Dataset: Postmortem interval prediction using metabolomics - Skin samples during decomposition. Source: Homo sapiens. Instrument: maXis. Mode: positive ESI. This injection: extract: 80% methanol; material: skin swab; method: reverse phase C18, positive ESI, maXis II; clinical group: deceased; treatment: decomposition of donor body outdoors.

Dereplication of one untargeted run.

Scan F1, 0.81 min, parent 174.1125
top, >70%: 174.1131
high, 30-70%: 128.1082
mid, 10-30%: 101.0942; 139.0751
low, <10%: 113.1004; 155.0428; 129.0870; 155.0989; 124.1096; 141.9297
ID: C8H16NO3+; most likely C8H15NO3 as [M+H]+. No structure assigned. Estimated probability 0.95.
Assigned peaks: 174.1131 precursor; 139.0751 C8H11O2+ (H2O + NH3 lost); 128.1082 C7H14NO+ (CH2O2 lost)

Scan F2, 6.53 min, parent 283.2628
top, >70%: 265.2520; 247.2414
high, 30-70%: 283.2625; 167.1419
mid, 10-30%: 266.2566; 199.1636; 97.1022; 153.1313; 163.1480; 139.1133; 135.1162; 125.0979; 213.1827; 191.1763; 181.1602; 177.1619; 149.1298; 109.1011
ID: The ion is C18H35O2+. Estimated probability 1.00.
Assigned peaks: 283.2625 precursor; 265.2520 C18H33O+ (H2O lost); 247.2414 C18H31+ (2 H2O lost); 213.1827 C13H25O2+ (C5H10 lost); 181.1602 C12H21O+; 167.1419 C11H19O+; 139.1133 C9H15O+; 135.1162 C10H15+; 125.0979 C8H13O+; 109.1011 C8H13+; 97.1022 C7H13+

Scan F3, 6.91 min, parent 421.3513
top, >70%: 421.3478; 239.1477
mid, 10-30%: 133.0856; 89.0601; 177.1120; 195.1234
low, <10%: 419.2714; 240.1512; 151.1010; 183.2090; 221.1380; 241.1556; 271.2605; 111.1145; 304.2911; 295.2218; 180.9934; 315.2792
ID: C23H49O6+; most likely C23H48O6 as [M+H]+. No structure assigned. Likely class: Organooxygen compounds. Estimated probability 0.91.
Possible structures for C23H48O6 [M+H]+ (probability): 46% 2-[2-[2-[2-(2-tridecoxyethoxy)ethoxy]ethoxy]ethoxy]ethanol, CCCCCCCCCCCCCOCCOCCOCCOCCOCCO; 4% CC(C)CC(C)CC(C)CC(C)COCCOCCOCCOCCOCCO; 3% CC(C)CC(C)CCCC(C)CCOCCOCCOCCOCCOCCO; 47% something else
Assigned peaks: 421.3478 precursor; 271.2605 C17H35O2+; 239.1477 C10H23O6+; 195.1234 C8H19O5+; 183.2090 C13H27+

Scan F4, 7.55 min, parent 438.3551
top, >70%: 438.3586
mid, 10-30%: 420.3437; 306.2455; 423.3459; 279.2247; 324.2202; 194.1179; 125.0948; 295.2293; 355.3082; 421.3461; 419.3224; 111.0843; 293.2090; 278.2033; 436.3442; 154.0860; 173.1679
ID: C26H48NO4+ fits the precursor and fragments; [M+H]+ of C26H47NO4. Structure not assigned.
Assigned peaks: 438.3586 precursor; 420.3437 C26H46NO3+ (H2O lost); 324.2202 C18H30NO4+; 306.2455 C19H32NO2+; 295.2293 C18H31O3+; 293.2090 C18H29O3+; 194.1179 C11H16NO2+; 154.0860 C8H12NO2+; 125.0948 C8H13O+
